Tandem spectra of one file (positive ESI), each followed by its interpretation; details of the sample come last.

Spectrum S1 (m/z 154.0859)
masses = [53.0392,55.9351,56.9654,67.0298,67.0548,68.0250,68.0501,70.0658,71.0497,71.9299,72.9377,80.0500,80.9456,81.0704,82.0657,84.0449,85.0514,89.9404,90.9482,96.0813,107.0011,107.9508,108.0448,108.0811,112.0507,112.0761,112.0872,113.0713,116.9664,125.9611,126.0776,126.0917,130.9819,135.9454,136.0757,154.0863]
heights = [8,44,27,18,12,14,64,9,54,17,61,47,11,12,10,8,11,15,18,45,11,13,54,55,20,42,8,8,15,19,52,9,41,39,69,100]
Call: Ion formula C8H12NO2+; adduct and structure open. Elutes at 0.8 min.
Peak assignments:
154.0863: precursor
136.0757: C8H10NO+
126.0917: C7H12NO+
112.0761: C6H10NO+
108.0811: C7H10N+
108.0448: C6H6NO+
96.0813: C6H10N+
84.0449: C4H6NO+
82.0657: C5H8N+
81.0704: C6H9+
80.0500: C5H6N+
71.0497: C4H7O+
70.0658: C4H8N+
68.0501: C4H6N+
67.0548: C5H7+
53.0392: C4H5+

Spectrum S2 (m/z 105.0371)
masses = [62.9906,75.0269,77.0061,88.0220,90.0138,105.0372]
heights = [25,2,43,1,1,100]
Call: C4H9OS+; most likely C4H8OS as [M+H]+. No structure assigned. Elutes at 7.0 min.
Peak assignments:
105.0372: precursor
77.0061: C2H5OS+
75.0269: C3H7S+
62.9906: CH3OS+
Possible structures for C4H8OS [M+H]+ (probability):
26% tetrahydrothiophene 1-oxide, O=S1CCCC1
74% something else

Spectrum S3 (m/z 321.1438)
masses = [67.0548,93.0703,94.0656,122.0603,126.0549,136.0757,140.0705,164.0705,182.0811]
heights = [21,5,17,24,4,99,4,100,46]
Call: Ion formula C16H21N2O5+; adduct and structure open. Elutes at 7.0 min.
Peak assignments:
182.0811: C9H12NO3+
164.0705: C9H10NO2+
140.0705: C7H10NO2+
136.0757: C8H10NO+
122.0603: C7H8NO+
94.0656: C6H8N+
93.0703: C7H9+
67.0548: C5H7+

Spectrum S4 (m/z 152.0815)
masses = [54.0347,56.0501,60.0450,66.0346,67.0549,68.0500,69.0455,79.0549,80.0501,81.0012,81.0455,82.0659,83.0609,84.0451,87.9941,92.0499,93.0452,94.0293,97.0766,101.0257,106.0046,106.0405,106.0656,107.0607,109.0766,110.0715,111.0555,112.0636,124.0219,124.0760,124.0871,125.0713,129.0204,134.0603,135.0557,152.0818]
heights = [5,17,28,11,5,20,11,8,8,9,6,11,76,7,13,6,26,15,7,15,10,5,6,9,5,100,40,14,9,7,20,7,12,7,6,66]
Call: Ion formula C7H10N3O+; adduct and structure open. Elutes at 2.0 min.
Peak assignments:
152.0818: precursor
135.0557: C7H7N2O+
125.0713: C6H9N2O+
124.0871: C6H10N3+
111.0555: C5H7N2O+
110.0715: C5H8N3+
109.0766: C6H9N2+
107.0607: C6H7N2+
106.0405: C5H4N3+
97.0766: C5H9N2+
94.0293: C5H4NO+
93.0452: C5H5N2+
92.0499: C6H6N+
84.0451: C4H6NO+
83.0609: C4H7N2+
82.0659: C5H8N+
81.0455: C4H5N2+
80.0501: C5H6N+
79.0549: C6H7+
69.0455: C3H5N2+
68.0500: C4H6N+
67.0549: C5H7+
66.0346: C4H4N+
60.0450: C2H6NO+
56.0501: C3H6N+
54.0347: C3H4N+

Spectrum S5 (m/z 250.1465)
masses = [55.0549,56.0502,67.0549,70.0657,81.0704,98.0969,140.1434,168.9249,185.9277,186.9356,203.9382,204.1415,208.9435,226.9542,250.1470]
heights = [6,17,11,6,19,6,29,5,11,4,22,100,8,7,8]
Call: C11H24NO3S+; most likely C11H23NO3S as [M+H]+. No structure assigned. Elutes at 5.2 min.
Peak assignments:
250.1470: precursor
204.1415: C10H22NOS+
140.1434: C9H18N+
98.0969: C6H12N+
81.0704: C6H9+
70.0657: C4H8N+
67.0549: C5H7+
56.0502: C3H6N+
55.0549: C4H7+
Possible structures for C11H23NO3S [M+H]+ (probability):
54% (9-amino-9-carboxynonyl)-methyl-oxidosulfanium, C[S+]([O-])CCCCCCCCC(N)C(=O)O
46% something else

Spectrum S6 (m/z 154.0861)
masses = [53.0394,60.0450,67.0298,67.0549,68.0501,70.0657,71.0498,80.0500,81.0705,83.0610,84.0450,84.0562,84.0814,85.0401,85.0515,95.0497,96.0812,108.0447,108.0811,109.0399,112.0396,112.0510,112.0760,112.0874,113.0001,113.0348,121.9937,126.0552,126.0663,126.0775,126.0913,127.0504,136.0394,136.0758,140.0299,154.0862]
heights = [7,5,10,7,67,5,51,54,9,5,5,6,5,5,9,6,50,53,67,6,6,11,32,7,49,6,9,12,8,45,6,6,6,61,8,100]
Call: Ion formula C8H12NO2+; adduct and structure open. Elutes at 2.1 min.
Peak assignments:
154.0862: precursor
136.0758: C8H10NO+
126.0913: C7H12NO+
126.0552: C6H8NO2+
112.0760: C6H10NO+
112.0396: C5H6NO2+
108.0811: C7H10N+
108.0447: C6H6NO+
96.0812: C6H10N+
95.0497: C6H7O+
84.0814: C5H10N+
84.0450: C4H6NO+
81.0705: C6H9+
80.0500: C5H6N+
71.0498: C4H7O+
70.0657: C4H8N+
68.0501: C4H6N+
67.0549: C5H7+
60.0450: C2H6NO+
53.0394: C4H5+

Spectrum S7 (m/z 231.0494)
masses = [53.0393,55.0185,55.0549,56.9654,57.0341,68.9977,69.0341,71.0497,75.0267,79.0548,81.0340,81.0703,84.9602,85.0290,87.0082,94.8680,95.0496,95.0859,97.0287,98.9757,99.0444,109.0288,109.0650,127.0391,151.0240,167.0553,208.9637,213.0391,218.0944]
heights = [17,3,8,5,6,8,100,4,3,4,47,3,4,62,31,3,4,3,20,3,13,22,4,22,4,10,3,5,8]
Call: Ion formula C9H11O7+; adduct and structure open. Elutes at 5.7 min.
Peak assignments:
213.0391: C9H9O6+
127.0391: C6H7O3+
109.0288: C6H5O2+
99.0444: C5H7O2+
97.0287: C5H5O2+
87.0082: C3H3O3+
85.0290: C4H5O2+
81.0340: C5H5O+
69.0341: C4H5O+
68.9977: C3HO2+
57.0341: C3H5O+
55.0549: C4H7+
53.0393: C4H5+

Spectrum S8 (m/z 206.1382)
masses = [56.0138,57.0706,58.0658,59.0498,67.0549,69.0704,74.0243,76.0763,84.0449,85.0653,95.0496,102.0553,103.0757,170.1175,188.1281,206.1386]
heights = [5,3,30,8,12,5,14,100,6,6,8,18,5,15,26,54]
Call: C9H20NO4+; most likely C9H19NO4 as [M+H]+. No structure assigned. Elutes at 4.9 min.
Peak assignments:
206.1386: precursor
188.1281: C9H18NO3+
170.1175: C9H16NO2+
103.0757: C5H11O2+
102.0553: C4H8NO2+
95.0496: C6H7O+
85.0653: C5H9O+
84.0449: C4H6NO+
76.0763: C3H10NO+
74.0243: C2H4NO2+
69.0704: C5H9+
67.0549: C5H7+
59.0498: C3H7O+
58.0658: C3H8N+
56.0138: C2H2NO+
Possible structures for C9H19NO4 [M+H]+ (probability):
30% Dexpanthenol, CC(C)(CO)C(O)C(=O)NCCCO
5% 2,3-dihydroxy-N-(3-hydroxypropyl)-3-methylpentanamide, CCC(C)(O)C(O)C(=O)NCCCO
4% 2,4-dihydroxy-2-(3-hydroxypropylamino)-3,3-dimethylbutanal, CC(C)(CO)C(O)(C=O)NCCCO
61% something else

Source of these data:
Sample origin: Arabidopsis thaliana
Instrument: Q Exactive
Preparation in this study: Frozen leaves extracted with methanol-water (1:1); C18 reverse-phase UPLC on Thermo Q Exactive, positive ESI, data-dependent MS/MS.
Extract: methanol-water (1:1)
Genotype: wild type (Col)
Material: leaves
Treatment: wounding
Method: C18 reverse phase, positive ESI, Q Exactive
Time: 0 h after wounding
Setting: far-red enriched light
Dataset: Athaliana WT mutant 0-6h positive mode
